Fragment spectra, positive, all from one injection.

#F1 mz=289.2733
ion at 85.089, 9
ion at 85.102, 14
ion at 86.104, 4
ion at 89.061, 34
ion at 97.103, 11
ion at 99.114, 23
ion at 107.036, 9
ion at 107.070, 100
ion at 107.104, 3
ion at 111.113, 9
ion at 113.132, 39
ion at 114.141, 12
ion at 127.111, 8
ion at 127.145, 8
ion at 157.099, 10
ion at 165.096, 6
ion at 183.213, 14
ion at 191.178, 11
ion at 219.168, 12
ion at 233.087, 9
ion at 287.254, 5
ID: Ion C17H37O3+, likely [M+H]+ of C17H36O3; structure open. Estimated probability 0.93. Observed at 6.8 min.
Structure candidates for C17H36O3 [M+H]+, most likely first: 2-(2-tridecoxyethoxy)ethanol, CCCCCCCCCCCCCOCCOCCO 39%; 2-[2-(11-methyldodecoxy)ethoxy]ethanol, CC(C)CCCCCCCCCCOCCOCCO 4%; none of these 57%
Peaks: 191.178 C14H23+ (C3H14O3 lost); 127.111 C8H15O+; 113.132 C8H17+; 107.070 C4H11O3+; 97.103 C7H13+; 85.102 C6H13+

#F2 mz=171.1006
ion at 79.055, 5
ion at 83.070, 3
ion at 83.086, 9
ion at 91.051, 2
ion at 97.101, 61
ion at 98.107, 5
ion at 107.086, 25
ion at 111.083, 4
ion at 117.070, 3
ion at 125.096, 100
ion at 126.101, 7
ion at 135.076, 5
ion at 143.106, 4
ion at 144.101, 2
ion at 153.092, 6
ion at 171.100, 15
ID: The ion is C9H15O3+. Estimated probability 0.98. Observed at 3.1 min.
Peaks: 171.100 C9H15O3+ (precursor); 153.092 C9H13O2+ (H2O lost); 143.106 C8H15O2+ (CO lost); 125.096 C8H13O+ (CH2O2 lost); 107.086 C8H11+ (CH2O2 + H2O lost); 97.101 C7H13+ (C2H2O3 lost); 83.086 C6H11+ (C3H4O3 lost); 79.055 C6H7+ (C3H8O3 lost)

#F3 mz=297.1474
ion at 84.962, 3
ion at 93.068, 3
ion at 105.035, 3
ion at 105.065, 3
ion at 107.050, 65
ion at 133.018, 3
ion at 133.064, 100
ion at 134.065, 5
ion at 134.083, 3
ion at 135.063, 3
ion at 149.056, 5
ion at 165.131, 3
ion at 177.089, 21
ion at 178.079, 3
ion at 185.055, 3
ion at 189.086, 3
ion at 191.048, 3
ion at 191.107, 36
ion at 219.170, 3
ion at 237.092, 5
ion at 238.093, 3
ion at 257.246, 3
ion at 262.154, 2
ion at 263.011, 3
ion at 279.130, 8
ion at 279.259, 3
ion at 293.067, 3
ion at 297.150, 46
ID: The ion is C19H21O3+. Estimated probability 1.00. Observed at 3.7 min.
Structure candidates for C19H20O3 [M+H]+, most likely first: 1,7-bis(4-hydroxyphenyl)-6-hepten-3-one, O=C(CCC=Cc1ccc(O)cc1)CCc1ccc(O)cc1 11%; none of these 89%
Peaks: 297.150 C19H21O3+ (precursor); 237.092 C16H13O2+ (C3H8O lost); 191.107 C12H15O2+; 177.089 C11H13O2+; 133.064 C9H9O+; 107.050 C7H7O+

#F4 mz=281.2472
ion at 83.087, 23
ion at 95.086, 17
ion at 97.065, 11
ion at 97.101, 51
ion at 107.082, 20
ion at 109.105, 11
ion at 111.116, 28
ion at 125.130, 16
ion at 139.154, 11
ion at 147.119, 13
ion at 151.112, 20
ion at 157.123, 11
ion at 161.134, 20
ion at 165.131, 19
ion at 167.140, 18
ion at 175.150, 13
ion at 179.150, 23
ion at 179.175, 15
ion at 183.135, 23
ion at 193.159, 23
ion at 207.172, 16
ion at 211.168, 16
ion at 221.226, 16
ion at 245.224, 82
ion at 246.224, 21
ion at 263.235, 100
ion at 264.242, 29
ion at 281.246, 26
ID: The ion is C18H33O2+. Estimated probability 1.00. Observed at 6.2 min.
Peaks: 281.246 C18H33O2+ (precursor); 263.235 C18H31O+ (H2O lost); 245.224 C18H29+ (2 H2O lost); 221.226 C16H29+ (C2H4O2 lost); 211.168 C13H23O2+ (C5H10 lost); 193.159 C13H21O+ (C5H12O lost); 157.123 C9H17O2+; 151.112 C10H15O+; 111.116 C8H15+; 97.101 C7H13+; 97.065 C6H9O+; 95.086 C7H11+; 83.087 C6H11+

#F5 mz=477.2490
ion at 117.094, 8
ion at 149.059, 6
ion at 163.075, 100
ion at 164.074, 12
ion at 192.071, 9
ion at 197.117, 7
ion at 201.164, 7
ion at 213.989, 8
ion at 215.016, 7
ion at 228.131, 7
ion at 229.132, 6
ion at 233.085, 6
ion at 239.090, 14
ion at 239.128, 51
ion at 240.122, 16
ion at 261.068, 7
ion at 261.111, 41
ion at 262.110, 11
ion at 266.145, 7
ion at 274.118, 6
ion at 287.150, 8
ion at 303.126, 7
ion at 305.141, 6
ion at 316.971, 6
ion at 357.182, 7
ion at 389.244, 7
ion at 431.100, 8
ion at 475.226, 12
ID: Ion C26H37O8+, likely [2M+H]+ of C13H18O4; structure open. Likely class: Benzene and substituted derivatives. Another ion of the same compound would help confirm this. Estimated probability 0.92. Observed at 4.1 min.
Peaks: 357.182 C25H25O2+; 305.141 C17H21O5+; 303.126 C17H19O5+; 287.150 C14H23O6+; 261.111 C15H17O4+; 239.128 C13H19O4+; 239.090 C12H15O5+; 201.164 C15H21+; 197.117 C11H17O3+; 163.075 C10H11O2+; 149.059 C9H9O2+

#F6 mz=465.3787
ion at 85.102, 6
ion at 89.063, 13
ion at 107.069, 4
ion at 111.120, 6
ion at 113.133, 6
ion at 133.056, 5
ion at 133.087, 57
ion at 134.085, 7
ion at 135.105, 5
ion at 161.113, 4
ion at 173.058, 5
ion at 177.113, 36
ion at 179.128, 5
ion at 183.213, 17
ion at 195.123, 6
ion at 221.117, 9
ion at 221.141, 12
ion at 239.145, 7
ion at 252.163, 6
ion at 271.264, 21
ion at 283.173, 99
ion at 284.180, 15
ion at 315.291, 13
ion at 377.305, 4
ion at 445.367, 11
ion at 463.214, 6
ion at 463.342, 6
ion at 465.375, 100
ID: Ion C25H53O7+, likely [M+H]+ of C25H52O7; structure open. Estimated probability 0.94. Observed at 6.7 min.
Structure candidates for C25H52O7 [M+H]+, most likely first: CCCCCCCCCCCCCOCCOCCOCCOCCOCCOCCO 34%; CC(C)CCCCCCCCCCOCCOCCOCCOCCOCCOCCO 13%; none of these 53%
Peaks: 465.375 C25H53O7+ (precursor); 377.305 C24H41O3+ (CH12O4 lost); 315.291 C19H39O3+; 283.173 C12H27O7+; 271.264 C17H35O2+; 195.123 C8H19O5+; 179.128 C8H19O4+; 113.133 C8H17+; 107.069 C4H11O3+; 85.102 C6H13+

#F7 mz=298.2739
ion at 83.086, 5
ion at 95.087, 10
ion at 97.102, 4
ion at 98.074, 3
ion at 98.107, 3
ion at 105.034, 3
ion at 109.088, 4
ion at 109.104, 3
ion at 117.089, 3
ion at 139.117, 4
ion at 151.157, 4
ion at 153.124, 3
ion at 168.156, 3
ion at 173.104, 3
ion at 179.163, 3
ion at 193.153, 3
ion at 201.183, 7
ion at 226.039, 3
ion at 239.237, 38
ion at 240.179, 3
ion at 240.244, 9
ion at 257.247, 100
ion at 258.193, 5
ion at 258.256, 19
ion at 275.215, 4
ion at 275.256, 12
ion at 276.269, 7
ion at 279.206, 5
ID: The ion is C18H36NO2+. Estimated probability 0.95. Observed at 7.6 min.
Peaks: 257.247 C16H33O2+ (C2H3N lost); 239.237 C16H31O+ (C2H5NO lost); 201.183 C12H25O2+ (C6H11N lost); 95.087 C7H11+; 83.086 C6H11+

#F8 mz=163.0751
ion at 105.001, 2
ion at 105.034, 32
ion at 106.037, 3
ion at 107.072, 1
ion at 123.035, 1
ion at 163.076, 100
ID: The ion is C10H11O2+. Possibly formed in the source. Estimated probability 0.95. Observed at 3.9 min.
Peaks: 163.076 C10H11O2+ (precursor); 105.034 C7H5O+ (C3H6O lost)

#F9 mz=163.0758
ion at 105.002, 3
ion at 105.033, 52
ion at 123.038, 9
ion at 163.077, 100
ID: The ion is C10H11O2+. Possibly formed in the source. Estimated probability 0.91. Observed at 2.8 min.
Peaks: 163.077 C10H11O2+ (precursor); 105.033 C7H5O+ (C3H6O lost)

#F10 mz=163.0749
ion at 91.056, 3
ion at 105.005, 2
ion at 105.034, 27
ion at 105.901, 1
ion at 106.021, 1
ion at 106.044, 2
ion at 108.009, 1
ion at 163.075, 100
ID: The ion is C10H11O2+. Estimated probability 1.00. Observed at 6.0 min.
Structure candidates, most likely first: Allyl benzoate, C=CCOC(=O)c1ccccc1 as [M+H]+ 38%; Benzoylacetone, CC(=O)CC(=O)c1ccccc1 as [M+H]+ 11%; 3-hydroxypropyl benzoate, O=C(OCCCO)c1ccccc1 as [M+H-H2O]+ 6%; none of these 45%
Peaks: 163.075 C10H11O2+ (precursor); 105.034 C7H5O+ (C3H6O lost); 91.056 C7H7+ (C3H4O2 lost)

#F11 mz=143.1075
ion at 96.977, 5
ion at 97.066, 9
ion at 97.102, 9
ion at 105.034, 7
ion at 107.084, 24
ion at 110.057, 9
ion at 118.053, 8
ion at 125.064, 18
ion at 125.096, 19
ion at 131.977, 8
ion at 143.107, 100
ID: Ion C8H15O2+, likely [M+H]+ of C8H14O2; structure open. Estimated probability 0.95. Observed at 1.2 min.
Structure candidates for C8H14O2 [M+H]+, most likely first: gamma-Octanolactone, CCCCC1CCC(=O)O1 21%; 2-hydroxyoct-7-en-3-one, C=CCCCC(=O)C(C)O 5%; 3-Butyldihydrofuran-2(3H)-one, CCCCC1CCOC1=O 4%; 4-butyloxolan-2-one, CCCCC1COC(=O)C1 4%; none of these 66%
Peaks: 143.107 C8H15O2+ (precursor); 125.096 C8H13O+ (H2O lost); 107.084 C8H11+ (2 H2O lost); 97.102 C7H13+ (CH2O2 lost); 97.066 C6H9O+ (C2H6O lost)

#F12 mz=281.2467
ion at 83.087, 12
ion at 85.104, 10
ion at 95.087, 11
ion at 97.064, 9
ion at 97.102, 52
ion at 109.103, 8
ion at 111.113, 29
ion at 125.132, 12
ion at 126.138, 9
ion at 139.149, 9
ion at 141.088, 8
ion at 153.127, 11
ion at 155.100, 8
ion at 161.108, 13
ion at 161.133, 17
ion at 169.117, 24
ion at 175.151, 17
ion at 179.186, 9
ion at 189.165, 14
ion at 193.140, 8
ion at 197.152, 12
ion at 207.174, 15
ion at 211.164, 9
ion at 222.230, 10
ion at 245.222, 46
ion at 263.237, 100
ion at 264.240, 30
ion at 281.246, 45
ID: The ion is C18H33O2+. Estimated probability 1.00. Observed at 6.0 min.
Peaks: 281.246 C18H33O2+ (precursor); 263.237 C18H31O+ (H2O lost); 207.174 C14H23O+ (C4H10O lost); 197.152 C12H21O2+ (C6H12 lost); 153.127 C10H17O+; 139.149 C10H19+; 125.132 C9H17+; 109.103 C8H13+; 97.102 C7H13+; 97.064 C6H9O+; 95.087 C7H11+; 83.087 C6H11+

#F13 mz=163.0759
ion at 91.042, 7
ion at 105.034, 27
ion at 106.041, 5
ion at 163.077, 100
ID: The ion is C10H11O2+. Possibly formed in the source. Estimated probability 0.95. Observed at 4.7 min.
Peaks: 163.077 C10H11O2+ (precursor); 105.034 C7H5O+ (C3H6O lost)

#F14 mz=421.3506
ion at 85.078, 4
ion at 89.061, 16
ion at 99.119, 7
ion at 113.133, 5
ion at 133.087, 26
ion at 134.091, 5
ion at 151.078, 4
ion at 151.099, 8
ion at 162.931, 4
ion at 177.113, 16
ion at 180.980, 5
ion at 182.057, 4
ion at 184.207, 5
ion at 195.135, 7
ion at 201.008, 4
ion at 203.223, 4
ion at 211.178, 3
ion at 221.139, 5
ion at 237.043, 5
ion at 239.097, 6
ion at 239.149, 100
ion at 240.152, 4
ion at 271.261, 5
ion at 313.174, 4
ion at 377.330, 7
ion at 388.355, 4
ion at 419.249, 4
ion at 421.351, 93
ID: The ion is C23H49O6+. Possibly formed in the source. Estimated probability 0.95. Observed at 6.7 min.
Peaks: 421.351 C23H49O6+ (precursor); 377.330 C21H45O5+ (C2H4O lost); 271.261 C17H35O2+; 239.149 C10H23O6+; 113.133 C8H17+

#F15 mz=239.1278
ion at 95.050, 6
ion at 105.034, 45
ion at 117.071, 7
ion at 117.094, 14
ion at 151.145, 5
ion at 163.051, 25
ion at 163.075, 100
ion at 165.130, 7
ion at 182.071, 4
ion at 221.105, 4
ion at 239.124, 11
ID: Ion C13H19O4+, likely [M+H]+ of C13H18O4; structure open. Likely class: Benzene and substituted derivatives. Estimated probability 0.94. Observed at 5.8 min.
Peaks: 163.075 C10H11O2+ (C3H8O2 lost); 117.071 C9H9+; 105.034 C7H5O+; 95.050 C6H7O+

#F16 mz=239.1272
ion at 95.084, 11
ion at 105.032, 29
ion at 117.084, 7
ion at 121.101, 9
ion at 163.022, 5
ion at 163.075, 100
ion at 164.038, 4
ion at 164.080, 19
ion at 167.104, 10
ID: Ion C13H19O4+, likely [M+H]+ of C13H18O4; structure open. Likely class: Benzene and substituted derivatives. Estimated probability 0.97. Observed at 5.8 min.
Structure candidates for C13H18O4 [M+H]+, most likely first: 1-(2-hydroxypropoxy)propan-2-yl benzoate, CC(O)COCC(C)OC(=O)c1ccccc1 30%; 3-(3-hydroxypropoxy)propyl benzoate, O=C(OCCCOCCCO)c1ccccc1 12%; 2-(2-hydroxypropoxy)propyl benzoate, CC(O)COC(C)COC(=O)c1ccccc1 6%; 1-(1-hydroxypropan-2-yloxy)propan-2-yl benzoate, CC(CO)OCC(C)OC(=O)c1ccccc1 6%; 2-(1-hydroxypropan-2-yloxy)propyl benzoate, CC(CO)OC(C)COC(=O)c1ccccc1 3%; none of these 43%
Peaks: 163.075 C10H11O2+ (C3H8O2 lost); 121.101 C9H13+; 105.032 C7H5O+; 95.084 C7H11+

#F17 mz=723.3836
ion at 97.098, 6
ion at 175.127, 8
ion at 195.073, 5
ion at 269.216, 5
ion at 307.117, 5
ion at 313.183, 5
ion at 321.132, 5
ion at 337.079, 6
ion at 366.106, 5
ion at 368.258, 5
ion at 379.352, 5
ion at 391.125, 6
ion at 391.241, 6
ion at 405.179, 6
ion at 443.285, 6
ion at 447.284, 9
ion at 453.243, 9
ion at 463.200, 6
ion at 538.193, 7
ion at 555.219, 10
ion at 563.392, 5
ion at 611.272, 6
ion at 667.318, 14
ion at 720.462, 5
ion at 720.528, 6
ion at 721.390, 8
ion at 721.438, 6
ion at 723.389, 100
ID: Unknown. Observed at 8.4 min.

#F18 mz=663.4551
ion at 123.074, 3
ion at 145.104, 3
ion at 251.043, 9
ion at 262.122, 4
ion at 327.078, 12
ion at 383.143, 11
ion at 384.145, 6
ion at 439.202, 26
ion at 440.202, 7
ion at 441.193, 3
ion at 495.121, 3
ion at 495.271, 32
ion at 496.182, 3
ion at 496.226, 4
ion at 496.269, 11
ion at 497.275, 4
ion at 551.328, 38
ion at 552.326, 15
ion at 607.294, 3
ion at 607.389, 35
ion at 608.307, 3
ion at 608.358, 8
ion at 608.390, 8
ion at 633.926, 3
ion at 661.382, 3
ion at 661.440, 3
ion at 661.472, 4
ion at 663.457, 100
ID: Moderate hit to Tris(2,4-di-tert-butylphenyl)phosphate, CC(C)(C)c1ccc(OP(=O)(Oc2ccc(C(C)(C)C)cc2C(C)(C)C)Oc2ccc(C(C)(C)C)cc2C(C)(C)C)c(C(C)(C)C)c1; C42H63O4P as [M+H]+. The formula is firmer than the structure. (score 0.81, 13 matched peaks). Observed at 8.7 min.
Peaks: 663.457 C42H64O4P+ (precursor); 607.389 C38H56O4P+ (C4H8 lost); 551.328 C34H48O4P+; 495.271 C30H40O4P+; 439.202 C26H32O4P+; 383.143 C22H24O4P+

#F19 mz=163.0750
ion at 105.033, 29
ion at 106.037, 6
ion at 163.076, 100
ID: The ion is C10H11O2+. Estimated probability 1.00. Observed at 4.0 min.
Structure candidates, most likely first: Allyl benzoate, C=CCOC(=O)c1ccccc1 as [M+H]+ 38%; Benzoylacetone, CC(=O)CC(=O)c1ccccc1 as [M+H]+ 11%; 3-hydroxypropyl benzoate, O=C(OCCCO)c1ccccc1 as [M+H-H2O]+ 6%; none of these 45%
Peaks: 163.076 C10H11O2+ (precursor); 105.033 C7H5O+ (C3H6O lost)

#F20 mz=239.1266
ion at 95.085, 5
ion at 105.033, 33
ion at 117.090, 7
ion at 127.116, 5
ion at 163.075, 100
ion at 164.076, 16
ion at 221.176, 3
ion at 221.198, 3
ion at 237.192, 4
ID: Ion C13H19O4+, likely [M+H]+ of C13H18O4; structure open. Estimated probability 0.99. Observed at 5.2 min.
Structure candidates for C13H18O4 [M+H]+, most likely first: 1-(2-hydroxypropoxy)propan-2-yl benzoate, CC(O)COCC(C)OC(=O)c1ccccc1 30%; 3-(3-hydroxypropoxy)propyl benzoate, O=C(OCCCOCCCO)c1ccccc1 12%; 2-(2-hydroxypropoxy)propyl benzoate, CC(O)COC(C)COC(=O)c1ccccc1 6%; 1-(1-hydroxypropan-2-yloxy)propan-2-yl benzoate, CC(CO)OCC(C)OC(=O)c1ccccc1 6%; 2-(1-hydroxypropan-2-yloxy)propyl benzoate, CC(CO)OC(C)COC(=O)c1ccccc1 3%; none of these 43%
Peaks: 163.075 C10H11O2+ (C3H8O2 lost); 117.090 C6H13O2+; 105.033 C7H5O+; 95.085 C7H11+

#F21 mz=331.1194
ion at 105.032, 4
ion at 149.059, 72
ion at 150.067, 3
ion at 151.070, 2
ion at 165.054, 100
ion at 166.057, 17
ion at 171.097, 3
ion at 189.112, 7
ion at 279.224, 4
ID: Ion C18H19O6+, likely [M+H]+ of C18H18O6; structure open. Estimated probability 0.93. Observed at 4.7 min.
Structure candidates for C18H18O6 [M+H]+, most likely first: O=C(OCCOCCOC(=O)c1ccc(O)cc1)c1ccccc1 (in silico) 15%; O=C(OCCOCCOC(=O)c1ccccc1O)c1ccccc1 (in silico) 3%; none of these 82%
Peaks: 165.054 C9H9O3+; 149.059 C9H9O2+; 105.032 C7H5O+

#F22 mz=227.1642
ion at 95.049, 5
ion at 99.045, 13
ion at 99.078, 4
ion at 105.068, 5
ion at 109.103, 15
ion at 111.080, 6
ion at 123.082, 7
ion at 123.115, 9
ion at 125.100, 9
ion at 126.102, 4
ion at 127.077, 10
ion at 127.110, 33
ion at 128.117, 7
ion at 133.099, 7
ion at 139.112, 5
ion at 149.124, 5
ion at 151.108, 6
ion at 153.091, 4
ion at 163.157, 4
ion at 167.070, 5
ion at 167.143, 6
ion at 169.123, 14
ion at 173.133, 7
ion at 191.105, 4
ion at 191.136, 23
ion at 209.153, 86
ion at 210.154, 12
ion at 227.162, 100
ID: Ion C13H23O3+, likely [M+H]+ of C13H22O3; structure open. Estimated probability 0.93. Observed at 3.0 min.
Structure candidates for C13H22O3 [M+H]+, most likely first: 6,6-dimethyl-2,5,10-undecanetrione, CC(=O)CCCC(C)(C)C(=O)CCC(C)=O 24%; none of these 76%
Peaks: 227.162 C13H23O3+ (precursor); 209.153 C13H21O2+ (H2O lost); 173.133 C13H17+ (3 H2O lost); 169.123 C10H17O2+ (C3H6O lost); 167.143 C11H19O+ (C2H4O2 lost); 153.091 C9H13O2+ (C4H10O lost); 139.112 C9H15O+ (C4H8O2 lost); 127.077 C7H11O2+; 123.082 C8H11O+; 111.080 C7H11O+; 109.103 C8H13+; 105.068 C8H9+; 99.045 C5H7O2+; 95.049 C6H7O+

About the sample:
Organism or sample type: Homo sapiens
Mass spectrometer: maXis
Study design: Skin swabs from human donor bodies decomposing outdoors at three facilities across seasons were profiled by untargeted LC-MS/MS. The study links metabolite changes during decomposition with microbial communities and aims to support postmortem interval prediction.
Extract: 80% methanol
Clinical group: deceased
Method: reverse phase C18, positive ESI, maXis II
Material: skin swab
Treatment: decomposition of donor body outdoors
Dataset: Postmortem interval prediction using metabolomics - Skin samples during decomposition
